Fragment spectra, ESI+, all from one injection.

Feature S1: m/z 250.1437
57.0335 ... 1, 69.0699 ... 5 "C5H9+", 94.0651 ... 1 "C6H8N+", 97.0648 ... 14 "C6H9O+", 134.0964 ... 4 "C9H12N+", 148.1120 ... 1 "C10H14N+", 162.0913 ... 7 "C10H12NO+ (C4H8O2 lost)", 162.1277 ... 5 "C11H16N+ (C3H4O3 lost)", 172.1120 ... 2 "C12H14N+ (C2H6O3 lost)", 176.1070 ... 1, 182.0495 ... 2, 190.1226 ... 30 "C12H16NO+ (C2H4O2 lost)", 191.1305 ... 5 "C12H17NO+•", 202.0777 ... 4, 232.1332 ... 2 "C14H18NO2+ (H2O lost)", 250.1437 ... 100 "C14H20NO3+ (precursor)"
Annotation?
The ion is C14H20NO3+. RT = 6.6 min

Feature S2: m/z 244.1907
69.0699 ... 4 "C5H9+", 81.0699 ... 9 "C6H9+", 83.0855 ... 10 "C6H11+", 93.0699 ... 6 "C7H9+", 95.0855 ... 8 "C7H11+", 97.0648 ... 3, 97.1012 ... 7 "C7H13+", 107.0855 ... 12 "C8H11+", 111.0804 ... 4, 121.1012 ... 6, 125.0961 ... 10 "C8H13O+", 135.0805 ... 6, 153.0910 ... 36, 163.1482 ... 15 "C12H19+ (CH7NO3 lost)", 167.1067 ... 4 "C10H15O2+ (C3H11NO lost)", 173.1325 ... 4 "C13H17+ (H9NO3 lost)", 180.1747 ... 24 "C12H22N+ (CH2O2 + H2O lost)", 181.0860 ... 15, 181.1587 ... 8 "C12H21O+ (CH5NO2 lost)", 198.1853 ... 7 "C12H24NO+ (CH2O2 lost)", 199.0966 ... 6, 202.0777 ... 7, 208.1414 ... 4, 208.1696 ... 7 "C13H22NO+ (2 H2O lost)", 212.2009 ... 6, 213.1122 ... 5, 226.1802 ... 100 "C13H24NO2+ (H2O lost)", 227.1642 ... 3
Annotation?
Likely formula C13H25NO3 ([M+H]+, ion C13H26NO3+). Class: Fatty Acyls. RT = 6.8 min.
Chance of each structure for C13H25NO3 [M+H]+: 0.21 13-amino-13-oxotridecanoic acid, NC(=O)CCCCCCCCCCCC(=O)O (in silico); 0.79 none of these

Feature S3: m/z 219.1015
95.0855 ... 4 "C7H11+", 105.0698 ... 6 "C8H9+", 107.0855 ... 5 "C8H11+", 117.0698 ... 8 "C9H9+", 119.0855 ... 9 "C9H11+", 123.0804 ... 5, 125.0597 ... 7 "C7H9O2+ (C6H6O lost)", 131.0491 ... 5 "C9H7O+ (C4H8O2 lost)", 131.0855 ... 29 "C10H11+ (C3H4O3 lost)", 133.1011 ... 5 "C10H13+ (C3H2O3 lost)", 135.0804 ... 11 "C9H11O+ (C4H4O2 lost)", 137.0961 ... 5 "C9H13O+ (C4H2O2 lost)", 145.0648 ... 10 "C10H9O+ (C3H6O2 lost)", 145.1012 ... 19 "C11H13+ (C2H2O3 lost)", 147.0804 ... 5 "C10H11O+ (C3H4O2 lost)", 149.0961 ... 7 "C10H13O+ (C3H2O2 lost)", 159.0441 ... 83 "C10H7O2+ (C3H8O lost)", 159.0804 ... 49 "C11H11O+ (C2H4O2 lost)", 159.1168 ... 28, 161.0961 ... 8 "C11H13O+ (C2H2O2 lost)", 163.0754 ... 7 "C10H11O2+ (C3H4O lost)", 163.1118 ... 5 "C11H15O+ (C2O2 lost)", 173.0961 ... 16 "C12H13O+ (CH2O2 lost)", 173.1325 ... 14, 175.0753 ... 14 "C11H11O2+ (C2H4O lost)", 175.1118 ... 5 "C12H15O+ (CO2 lost)", 177.0910 ... 11 "C11H13O2+ (C2H2O lost)", 177.1274 ... 9, 187.0753 ... 11 "C12H11O2+ (CH4O lost)", 191.0703 ... 9 "C11H11O3+ (C2H4 lost)", 191.1067 ... 27 "C12H15O2+ (CO lost)", 191.1429 ... 6, 201.0910 ... 11 "C13H13O2+ (H2O lost)", 201.1274 ... 11, 202.0777 ... 17, 219.1016 ... 100 "C13H15O3+ (precursor)"
Annotation?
The ion is C13H15O3+. RT = 6.8 min

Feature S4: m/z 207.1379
69.0699 ... 5 "C5H9+", 81.0699 ... 8 "C6H9+", 91.0542 ... 9 "C7H7+", 93.0699 ... 8 "C7H9+", 95.0855 ... 9 "C7H11+", 97.0648 ... 7 "C6H9O+", 105.0698 ... 13 "C8H9+", 107.0855 ... 13 "C8H11+", 109.0648 ... 10 "C7H9O+ (C6H10O lost)", 109.1011 ... 10 "C8H13+ (C5H6O2 lost)", 119.0855 ... 30 "C9H11+ (C4H8O2 lost)", 121.0648 ... 6 "C8H9O+ (C5H10O lost)", 121.1011 ... 11, 123.0804 ... 20, 133.0648 ... 8 "C9H9O+ (C4H10O lost)", 133.1012 ... 17 "C10H13+ (C3H6O2 lost)", 137.0597 ... 5 "C8H9O2+ (C5H10 lost)", 137.0961 ... 9 "C9H13O+ (C4H6O lost)", 139.1117 ... 6 "C9H15O+ (C4H4O lost)", 145.1012 ... 6 "C11H13+ (C2H6O2 lost)", 147.0804 ... 26 "C10H11O+ (C3H8O lost)", 147.1168 ... 23 "C11H15+ (C2H4O2 lost)", 149.0961 ... 10 "C10H13O+ (C3H6O lost)", 151.0754 ... 16 "C9H11O2+ (C4H8 lost)", 161.0961 ... 11 "C11H13O+ (C2H6O lost)", 161.1325 ... 46 "C12H17+ (CH2O2 lost)", 163.1118 ... 5 "C11H15O+ (C2H4O lost)", 165.0910 ... 11 "C10H13O2+ (C3H6 lost)", 165.1274 ... 19 "C11H17O+ (C2H2O lost)", 171.1169 ... 7 "C13H15+ (2 H2O lost)", 179.1067 ... 9 "C11H15O2+ (C2H4 lost)", 179.1430 ... 11 "C12H19O+ (CO lost)", 189.0910 ... 9, 189.1274 ... 33 "C13H17O+ (H2O lost)", 202.0777 ... 15, 207.1379 ... 100 "C13H19O2+ (precursor)"
What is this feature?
The ion is C13H19O2+. RT = 6.8 min

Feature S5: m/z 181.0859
55.0179 ... 42 "C3H3O+", 55.0542 ... 6 "C4H7+", 67.0542 ... 10 "C5H7+", 79.0542 ... 22 "C6H7+", 81.0699 ... 10 "C6H9+", 83.0856 ... 4, 85.0284 ... 6 "C4H5O2+ (C6H8O lost)", 91.0542 ... 15 "C7H7+ (C3H6O3 lost)", 93.0698 ... 25 "C7H9+ (C3H4O3 lost)", 95.0855 ... 3, 97.0283 ... 4, 97.1011 ... 7 "C7H13+ (C3O3 lost)", 99.0440 ... 5 "C5H7O2+ (C5H6O lost)", 107.0491 ... 8 "C7H7O+ (C3H6O2 lost)", 107.0855 ... 52 "C8H11+ (C2H2O3 lost)", 111.0440 ... 17 "C6H7O2+ (C4H6O lost)", 117.0698 ... 26 "C9H9+ (CH2O2 + H2O lost)", 119.0855 ... 4, 121.0647 ... 8 "C8H9O+ (C2H4O2 lost)", 121.1011 ... 11, 123.0804 ... 10, 125.0596 ... 4 "C7H9O2+ (C3H4O lost)", 125.0960 ... 100 "C8H13O+ (C2O2 lost)", 135.0804 ... 49 "C9H11O+ (CH2O2 lost)", 137.0597 ... 4 "C8H9O2+ (C2H4O lost)", 139.0753 ... 4 "C8H11O2+ (C2H2O lost)", 153.0910 ... 95 "C9H13O2+ (CO lost)", 163.0753 ... 17 "C10H11O2+ (H2O lost)", 181.0859 ... 81 "C10H13O3+ (precursor)"
Annotation?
The ion is C10H13O3+. Co-elutes with S2, which gives this ion as a fragment: possibly formed in the source. RT = 6.8 min

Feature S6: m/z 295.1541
69.0335 ... 7 "C4H5O+", 109.0647 ... 7 "C7H9O+", 119.0855 ... 8 "C9H11+", 121.1012 ... 7, 123.0804 ... 12, 133.1011 ... 10 "C10H13+", 147.0805 ... 10 "C10H11O+", 151.0754 ... 20 "C9H11O2+", 153.0910 ... 11 "C9H13O2+", 161.0961 ... 10 "C11H13O+", 165.0910 ... 8 "C10H13O2+", 175.0754 ... 14 "C11H11O2+", 175.1117 ... 10 "C12H15O+", 179.0703 ... 51 "C10H11O3+", 189.0910 ... 11 "C12H13O2+", 189.1273 ... 10 "C13H17O+", 193.0859 ... 8 "C11H13O3+", 202.0777 ... 18, 203.0703 ... 10, 203.1067 ... 13 "C13H15O2+ (C3H8O3 lost)", 207.0652 ... 18 "C11H11O4+ (C5H12O lost)", 207.1016 ... 8 "C12H15O3+ (C4H8O2 lost)", 211.0965 ... 65 "C11H15O4+ (C5H8O lost)", 217.0858 ... 9 "C13H13O3+ (C3H10O2 lost)", 217.1223 ... 19 "C14H17O2+ (C2H6O3 lost)", 221.0808 ... 7 "C12H13O4+ (C4H10O lost)", 221.1172 ... 10 "C13H17O3+ (C3H6O2 lost)", 231.1379 ... 8 "C15H19O2+ (CH2O2 + H2O lost)", 235.0964 ... 16 "C13H15O4+ (C3H8O lost)", 235.1329 ... 19 "C14H19O3+ (C2H4O2 lost)", 245.1171 ... 10 "C15H17O3+ (CH6O2 lost)", 249.1485 ... 9 "C15H21O3+ (CH2O2 lost)", 263.0915 ... 7, 263.1277 ... 25 "C15H19O4+ (CH4O lost)", 277.1434 ... 16 "C16H21O4+ (H2O lost)", 295.1536 ... 100 "C16H23O5+ (precursor)"
What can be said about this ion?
Likely formula C16H22O5 ([M+H]+, ion C16H23O5+). RT = 6.6 min

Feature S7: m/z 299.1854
83.0855 ... 40 "C6H11+", 95.0855 ... 38 "C7H11+", 97.0647 ... 27 "C6H9O+", 107.0854 ... 43 "C8H11+", 109.0647 ... 44 "C7H9O+", 109.1011 ... 97 "C8H13+", 111.0440 ... 43 "C6H7O2+", 111.0804 ... 27 "C7H11O+", 113.0596 ... 28 "C6H9O2+", 119.0855 ... 34 "C9H11+", 121.1011 ... 28, 123.0804 ... 39, 125.0960 ... 61 "C8H13O+", 127.0753 ... 34 "C7H11O2+", 133.1011 ... 34 "C10H13+", 135.0804 ... 53 "C9H11O+", 137.0960 ... 100 "C9H13O+", 153.0909 ... 34 "C9H13O2+", 155.1066 ... 54 "C9H15O2+", 161.0961 ... 33 "C11H13O+", 165.0910 ... 28 "C10H13O2+", 189.0910 ... 36, 193.0859 ... 31, 193.1587 ... 42 "C13H21O+", 202.0777 ... 48, 207.1015 ... 40, 217.1586 ... 35 "C15H21O+ (CH6O4 lost)", 221.1172 ... 42 "C13H17O3+ (C3H10O2 lost)", 235.0964 ... 27, 235.1691 ... 65 "C15H23O2+ (CH2O2 + H2O lost)", 245.1535 ... 99 "C16H21O2+ (3 H2O lost)", 249.1121 ... 31, 253.1797 ... 61 "C15H25O3+ (CH2O2 lost)", 263.1641 ... 50 "C16H23O3+ (2 H2O lost)", 281.1747 ... 68 "C16H25O4+ (H2O lost)", 299.1835 ... 40 "C16H27O5+ (precursor)"
Identity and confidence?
The ion is C16H27O5+. RT = 6.7 min

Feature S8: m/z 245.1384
93.0699 ... 9 "C7H9+", 107.0855 ... 3, 119.0855 ... 3, 135.0804 ... 35 "C9H11O+", 139.0754 ... 12 "C8H11O2+", 153.0910 ... 29 "C9H13O2+ (C3H8O3 lost)", 163.0754 ... 5 "C10H11O2+ (C2H10O3 lost)", 167.1067 ... 4, 181.0859 ... 100 "C10H13O3+ (C2H8O2 lost)", 199.0965 ... 6 "C10H15O4+ (C2H6O lost)", 202.0777 ... 4, 213.1122 ... 8 "C11H17O4+ (CH4O lost)"
Which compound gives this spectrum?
Likely formula C12H20O5 ([M+H]+, ion C12H21O5+). RT = 6.5 min

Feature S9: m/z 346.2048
57.0335 ... 5 "C3H5O+", 61.0107 ... 15 "C2H5S+", 69.0699 ... 6 "C5H9+", 81.0699 ... 3, 82.0651 ... 3, 97.0647 ... 3, 103.0389 ... 23 "C4H7O3+", 107.0854 ... 3, 110.0600 ... 29 "C6H8NO+", 111.0440 ... 5 "C6H7O2+", 128.0706 ... 47 "C6H10NO2+", 129.0545 ... 3, 135.1168 ... 5 "C10H15+", 153.1274 ... 3, 158.0634 ... 21 "C7H12NOS+", 159.0474 ... 21 "C7H11O2S+", 176.0740 ... 88 "C7H14NO2S+", 194.0845 ... 46 "C7H16NO3S+", 202.0777 ... 22, 298.2012 ... 12 "C16H28NO4+ (CH4S lost)", 328.1942 ... 24 "C17H30NO3S+ (H2O lost)", 329.1780 ... 14 "C17H29O4S+ (NH3 lost)", 346.2047 ... 100 "C17H32NO4S+ (precursor)"
Identity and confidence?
Best ion formula, uncertain: C17H32NO4S+. RT = 6.8 min

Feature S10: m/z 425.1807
59.0492 ... 100 "C3H7O+", 83.0492 ... 7 "C5H7O+", 109.0648 ... 8 "C7H9O+", 117.0909 ... 23 "C6H13O2+", 119.0856 ... 7 "C9H11+", 123.0805 ... 9, 135.0804 ... 7 "C9H11O+", 167.0702 ... 7 "C9H11O3+", 173.0960 ... 7 "C12H13O+", 189.0909 ... 7 "C12H13O2+", 202.0777 ... 29, 215.1066 ... 7 "C14H15O2+", 227.1067 ... 8 "C15H15O2+", 231.1015 ... 8 "C14H15O3+", 241.1222 ... 7 "C16H17O2+", 245.1172 ... 7 "C15H17O3+", 255.1015 ... 8, 259.0965 ... 7 "C15H15O4+", 259.1327 ... 7 "C16H19O3+", 269.1172 ... 9, 273.1121 ... 10 "C16H17O4+", 287.1279 ... 12 "C17H19O4+", 297.1124 ... 7 "C18H17O4+", 301.1434 ... 9 "C18H21O4+", 305.1385 ... 10 "C17H21O5+", 315.1228 ... 12 "C18H19O5+", 329.1385 ... 12 "C19H21O5+ (C2H8O4 lost)", 333.1339 ... 12 "C18H21O6+ (C3H8O3 lost)", 347.1491 ... 14 "C19H23O6+ (C2H6O3 lost)", 357.1337 ... 8 "C20H21O6+ (CH8O3 lost)", 361.1653 ... 8 "C20H25O6+ (CH2O2 + H2O lost)", 365.1594 ... 7 "C19H25O7+ (C2H4O2 lost)", 375.1442 ... 12 "C20H23O7+ (CH6O2 lost)", 393.1548 ... 9 "C20H25O8+ (CH4O lost)", 407.1702 ... 8 "C21H27O8+ (H2O lost)", 425.1785 ... 33 "C21H29O9+ (precursor)"
Annotation?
Likely formula C21H28O9 ([M+H]+, ion C21H29O9+). RT = 6.6 min

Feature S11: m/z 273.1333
84.9597 ... 66, 93.0698 ... 23 "C7H9+", 95.0855 ... 57 "C7H11+", 97.0648 ... 9 "C6H9O+", 107.0855 ... 50 "C8H11+", 111.0804 ... 11 "C7H11O+", 119.0855 ... 9 "C9H11+", 121.0648 ... 38 "C8H9O+", 121.1011 ... 10, 127.0753 ... 9 "C7H11O2+", 129.0182 ... 15 "C5H5O4+", 135.0804 ... 65 "C9H11O+", 139.0753 ... 16 "C8H11O2+", 145.0648 ... 21 "C10H9O+", 147.0805 ... 12 "C10H11O+", 153.0910 ... 16 "C9H13O2+", 155.0703 ... 42 "C8H11O3+", 157.0496 ... 28 "C7H9O4+", 157.0860 ... 20 "C8H13O3+", 163.0754 ... 100 "C10H11O2+", 167.1067 ... 35 "C10H15O2+", 171.1016 ... 13 "C9H15O3+", 173.0597 ... 27 "C11H9O2+", 177.0910 ... 74 "C11H13O2+ (C2H8O4 lost)", 181.0859 ... 34 "C10H13O3+ (C3H8O3 lost)", 183.0328 ... 14, 191.0703 ... 28 "C11H11O3+ (C2H10O3 lost)", 195.1016 ... 20 "C11H15O3+ (C2H6O3 lost)", 199.0965 ... 14 "C10H15O4+ (C3H6O2 lost)", 201.0434 ... 15, 202.0777 ... 26, 205.0859 ... 47 "C12H13O3+ (CH8O3 lost)", 213.1122 ... 9 "C11H17O4+ (C2H4O2 lost)", 213.1275 ... 10, 223.0965 ... 61 "C12H15O4+ (CH6O2 lost)", 241.1071 ... 47 "C12H17O5+ (CH4O lost)"
Best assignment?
Likely formula C13H20O6 ([M+H]+, ion C13H21O6+). RT = 6.7 min

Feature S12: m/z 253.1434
95.0855 ... 13 "C7H11+", 107.0491 ... 88 "C7H7O+", 107.0855 ... 19 "C8H11+", 109.0647 ... 16 "C7H9O+", 109.1011 ... 19 "C8H13+", 111.0440 ... 15 "C6H7O2+", 119.0855 ... 25 "C9H11+", 121.1011 ... 21, 123.0804 ... 70, 125.0961 ... 14 "C8H13O+", 133.1012 ... 17 "C10H13+", 135.0804 ... 16 "C9H11O+", 137.0598 ... 14 "C8H9O2+", 137.0961 ... 17 "C9H13O+", 147.0804 ... 21 "C10H11O+", 147.1169 ... 20 "C11H15+", 149.0961 ... 15 "C10H13O+", 151.0753 ... 16 "C9H11O2+", 161.0961 ... 16 "C11H13O+ (C3H8O3 lost)", 165.0911 ... 22 "C10H13O2+ (C4H8O2 lost)", 167.0703 ... 100 "C9H11O3+ (C5H10O lost)", 175.0753 ... 21 "C11H11O2+ (C3H10O2 lost)", 175.1117 ... 35 "C12H15O+ (C2H6O3 lost)", 179.1067 ... 96 "C11H15O2+ (C3H6O2 lost)", 193.0859 ... 52 "C11H13O3+ (C3H8O lost)", 193.1223 ... 42 "C12H17O2+ (C2H4O2 lost)", 195.1016 ... 18 "C11H15O3+ (C3H6O lost)", 202.0777 ... 20, 207.1016 ... 14 "C12H15O3+ (C2H6O lost)", 207.1380 ... 16 "C13H19O2+ (CH2O2 lost)", 208.1696 ... 49, 217.1222 ... 16 "C14H17O2+ (2 H2O lost)", 221.0808 ... 22, 221.1172 ... 26 "C13H17O3+ (CH4O lost)", 235.1329 ... 31 "C14H19O3+ (H2O lost)", 253.1432 ... 41 "C14H21O4+ (precursor)"
What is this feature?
The ion is C14H21O4+. RT = 6.6 min

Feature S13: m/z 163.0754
43.0179 ... 4 "C2H3O+", 79.0542 ... 5 "C6H7+ (C4H4O2 lost)", 91.0542 ... 6 "C7H7+ (C3H4O2 lost)", 93.0698 ... 8 "C7H9+ (C3H2O2 lost)", 105.0334 ... 74 "C7H5O+ (C3H6O lost)", 105.0698 ... 5 "C8H9+ (C2H2O2 lost)", 107.0491 ... 4 "C7H7O+ (C3H4O lost)", 107.0855 ... 15 "C8H11+ (C2O2 lost)", 116.9661 ... 7, 117.0698 ... 10 "C9H9+ (CH2O2 lost)", 119.0855 ... 4 "C9H11+ (CO2 lost)", 121.0648 ... 7 "C8H9O+ (C2H2O lost)", 121.1011 ... 11, 135.0440 ... 5 "C8H7O2+ (C2H4 lost)", 135.0804 ... 19 "C9H11O+ (CO lost)", 135.1168 ... 6, 139.9821 ... 33, 145.0648 ... 26 "C10H9O+ (H2O lost)", 145.1012 ... 11, 163.0753 ... 100 "C10H11O2+ (precursor)"
What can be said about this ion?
The ion is C10H11O2+. Co-elutes with S11, which gives this ion as a fragment: possibly formed in the source. RT = 6.7 min

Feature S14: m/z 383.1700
83.0492 ... 38 "C5H7O+", 97.0648 ... 37 "C6H9O+", 107.0855 ... 36 "C8H11+", 123.0804 ... 55, 133.1012 ... 35 "C10H13+", 157.1012 ... 41 "C12H13+", 173.0961 ... 53 "C12H13O+", 189.0910 ... 46 "C12H13O2+", 191.1066 ... 36 "C12H15O2+", 199.1117 ... 49 "C14H15O+", 202.0777 ... 100, 203.0703 ... 36 "C12H11O3+", 203.1067 ... 51 "C13H15O2+", 213.0910 ... 39, 217.0859 ... 41 "C13H13O3+", 217.1223 ... 45 "C14H17O2+", 227.1065 ... 56, 231.1015 ... 55 "C14H15O3+", 245.1172 ... 85 "C15H17O3+", 259.0963 ... 40, 259.1328 ... 58 "C16H19O3+", 263.0916 ... 43 "C14H15O5+", 263.1277 ... 52 "C15H19O4+", 273.1122 ... 83 "C16H17O4+", 277.1071 ... 41 "C15H17O5+", 277.1434 ... 37 "C16H21O4+", 287.1279 ... 60 "C17H19O4+ (C2H8O4 lost)", 291.1228 ... 62 "C16H19O5+ (C3H8O3 lost)", 305.1384 ... 82 "C17H21O5+ (C2H6O3 lost)", 319.1179 ... 36 "C17H19O6+ (C2H8O2 lost)", 319.1544 ... 41 "C18H23O5+ (CH2O2 + H2O lost)", 323.1490 ... 55 "C17H23O6+ (C2H4O2 lost)", 333.1334 ... 61 "C18H21O6+ (CH6O2 lost)", 351.1440 ... 66 "C18H23O7+ (CH4O lost)", 365.1595 ... 50 "C19H25O7+ (H2O lost)", 383.1682 ... 99 "C19H27O8+ (precursor)"
What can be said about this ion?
Likely formula C19H26O8 ([M+H]+, ion C19H27O8+). RT = 6.6 min

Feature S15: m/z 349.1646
109.0648 ... 14 "C7H9O+", 123.0804 ... 13, 157.1012 ... 13 "C12H13+", 159.1169 ... 11 "C12H15+", 171.1169 ... 13 "C13H15+", 173.0961 ... 16 "C12H13O+", 187.1118 ... 14 "C13H15O+", 199.1118 ... 12 "C14H15O+", 201.0910 ... 16 "C13H13O2+", 201.1274 ... 12 "C14H17O+", 202.0777 ... 32, 211.1118 ... 16 "C15H15O+", 215.1067 ... 23 "C14H15O2+", 225.1274 ... 16 "C16H17O+", 229.0861 ... 17 "C14H13O3+", 229.1224 ... 25 "C15H17O2+", 243.1016 ... 14 "C15H15O3+", 243.1380 ... 27 "C16H19O2+", 253.1224 ... 13 "C17H17O2+ (C2H8O4 lost)", 257.1172 ... 21 "C16H17O3+ (C3H8O3 lost)", 257.1536 ... 19 "C17H21O2+ (C2H4O4 lost)", 263.1027 ... 26, 271.0966 ... 14 "C16H15O4+ (C3H10O2 lost)", 271.1329 ... 34 "C17H19O3+ (C2H6O3 lost)", 275.1280 ... 15 "C16H19O4+ (C3H6O2 lost)", 285.1487 ... 23 "C18H21O3+ (CH2O2 + H2O lost)", 289.1074 ... 18 "C16H17O5+ (C3H8O lost)", 289.1435 ... 31 "C17H21O4+ (C2H4O2 lost)", 299.1280 ... 15 "C18H19O4+ (CH6O2 lost)", 303.1592 ... 25 "C18H23O4+ (CH2O2 lost)", 313.1437 ... 13 "C19H21O4+ (2 H2O lost)", 317.1022 ... 13, 317.1385 ... 21 "C18H21O5+ (CH4O lost)", 331.1542 ... 36 "C19H23O5+ (H2O lost)", 331.1906 ... 16, 349.1638 ... 100 "C19H25O6+ (precursor)"
Which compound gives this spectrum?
The ion is C19H25O6+. RT = 6.7 min

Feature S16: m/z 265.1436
95.0855 ... 18 "C7H11+", 107.0855 ... 21 "C8H11+", 109.0648 ... 18 "C7H9O+", 111.0441 ... 21 "C6H7O2+", 119.0855 ... 23 "C9H11+", 123.0804 ... 20, 131.0855 ... 20 "C10H11+", 133.1012 ... 17 "C10H13+", 135.0440 ... 25 "C8H7O2+", 135.0804 ... 22 "C9H11O+", 145.0647 ... 18 "C10H9O+", 145.1011 ... 22 "C11H13+", 149.0960 ... 24 "C10H13O+", 159.0804 ... 20 "C11H11O+", 159.1168 ... 31 "C12H15+", 161.0961 ... 21 "C11H13O+", 163.0754 ... 28 "C10H11O2+", 163.1118 ... 21 "C11H15O+", 173.0961 ... 22 "C12H13O+ (C3H8O3 lost)", 177.0910 ... 31 "C11H13O2+ (C4H8O2 lost)", 177.1273 ... 20 "C12H17O+ (C3H4O3 lost)", 187.0753 ... 18 "C12H11O2+ (C3H10O2 lost)", 187.1117 ... 36 "C13H15O+ (C2H6O3 lost)", 191.0703 ... 22 "C11H11O3+ (C4H10O lost)", 191.1067 ... 36 "C12H15O2+ (C3H6O2 lost)", 201.0183 ... 39, 201.1274 ... 18 "C14H17O+ (CH2O2 + H2O lost)", 202.0777 ... 35, 205.0859 ... 49 "C12H13O3+ (C3H8O lost)", 205.1223 ... 70 "C13H17O2+ (C2H4O2 lost)", 219.1379 ... 38 "C14H19O2+ (CH2O2 lost)", 223.1328 ... 21 "C13H19O3+ (C2H2O lost)", 233.0809 ... 20, 233.1172 ... 59 "C14H17O3+ (CH4O lost)", 247.1329 ... 49 "C15H19O3+ (H2O lost)", 265.1431 ... 100 "C15H21O4+ (precursor)"
Identity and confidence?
The ion is C15H21O4+. RT = 6.5 min

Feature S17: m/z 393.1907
109.0647 ... 17 "C7H9O+", 113.0597 ... 17 "C6H9O2+", 123.0804 ... 17, 171.1168 ... 17 "C13H15+", 202.0777 ... 31, 213.0910 ... 17 "C14H13O2+", 213.1274 ... 18 "C15H17O+", 227.1067 ... 23 "C15H15O2+", 241.1222 ... 22 "C16H17O2+", 245.1173 ... 17 "C15H17O3+", 255.1015 ... 28, 255.1380 ... 28 "C17H19O2+", 259.1328 ... 19 "C16H19O3+", 269.1172 ... 22, 269.1536 ... 21 "C18H21O2+", 273.1121 ... 25 "C16H17O4+", 273.1485 ... 18 "C17H21O3+", 283.1328 ... 18 "C18H19O3+", 287.1276 ... 26 "C17H19O4+", 287.1641 ... 18 "C18H23O3+", 297.1485 ... 21 "C19H21O3+ (C2H8O4 lost)", 301.1071 ... 20, 301.1435 ... 27 "C18H21O4+ (C3H8O3 lost)", 315.1229 ... 24 "C18H19O5+ (C3H10O2 lost)", 315.1591 ... 36 "C19H23O4+ (C2H6O3 lost)", 329.1749 ... 19 "C20H25O4+ (CH2O2 + H2O lost)", 333.1334 ... 24 "C18H21O6+ (C3H8O lost)", 333.1698 ... 24 "C19H25O5+ (C2H4O2 lost)", 343.1542 ... 25 "C20H23O5+ (CH6O2 lost)", 347.1852 ... 23 "C20H27O5+ (CH2O2 lost)", 357.1697 ... 17 "C21H25O5+ (2 H2O lost)", 361.1279 ... 22, 361.1644 ... 24 "C20H25O6+ (CH4O lost)", 375.1444 ... 18, 375.1802 ... 36 "C21H27O6+ (H2O lost)", 393.1893 ... 100 "C21H29O7+ (precursor)"
Annotation?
Likely formula C21H28O7 ([M+H]+, ion C21H29O7+). RT = 6.9 min

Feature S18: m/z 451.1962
99.0440 ... 12 "C5H7O2+", 107.0855 ... 12 "C8H11+", 121.1011 ... 11, 123.0804 ... 14, 202.0777 ... 39, 215.1066 ... 13 "C14H15O2+", 229.1223 ... 11 "C15H17O2+", 243.1014 ... 12 "C15H15O3+", 253.1221 ... 14 "C17H17O2+", 267.1379 ... 11 "C18H19O2+", 271.1330 ... 11 "C17H19O3+", 285.1123 ... 11 "C17H17O4+", 285.1486 ... 14 "C18H21O3+", 299.1278 ... 18 "C18H19O4+", 313.0820 ... 12, 313.1069 ... 14, 313.1435 ... 20 "C19H21O4+", 317.1385 ... 12 "C18H21O5+", 327.1232 ... 12, 327.1592 ... 14 "C20H23O4+", 331.1540 ... 13 "C19H23O5+", 341.1387 ... 18 "C20H21O5+", 345.1701 ... 12 "C20H25O5+", 355.1542 ... 18 "C21H23O5+ (C2H8O4 lost)", 359.1129 ... 12, 359.1491 ... 19 "C20H23O6+ (C3H8O3 lost)", 373.1288 ... 11 "C20H21O7+ (C3H10O2 lost)", 373.1645 ... 24 "C21H25O6+ (C2H6O3 lost)", 387.1442 ... 13 "C21H23O7+ (C2H8O2 lost)", 387.1802 ... 13 "C22H27O6+ (CH2O2 + H2O lost)", 391.1393 ... 13 "C20H23O8+ (C3H8O lost)", 391.1754 ... 14 "C21H27O7+ (C2H4O2 lost)", 401.1590 ... 18 "C22H25O7+ (CH6O2 lost)", 419.1700 ... 19 "C22H27O8+ (CH4O lost)", 433.1852 ... 19 "C23H29O8+ (H2O lost)", 451.1944 ... 100 "C23H31O9+ (precursor)"
What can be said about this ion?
The ion is C23H31O9+. RT = 6.9 min

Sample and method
Mass spectrometer: Orbitrap Exploris 120
Preparation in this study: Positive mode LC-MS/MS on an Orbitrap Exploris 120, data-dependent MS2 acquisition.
Study design: Interlaboratory LC-MS comparison of marine dissolved organic matter and algal extracts. Samples include an algal extract, a marine DOM sample, and mixtures of the two at different ratios, measured in triplicate with blanks and QC.
Method: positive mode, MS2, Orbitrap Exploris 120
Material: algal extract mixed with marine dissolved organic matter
Data set: DOM Interlab LCMS Study - Lab 19
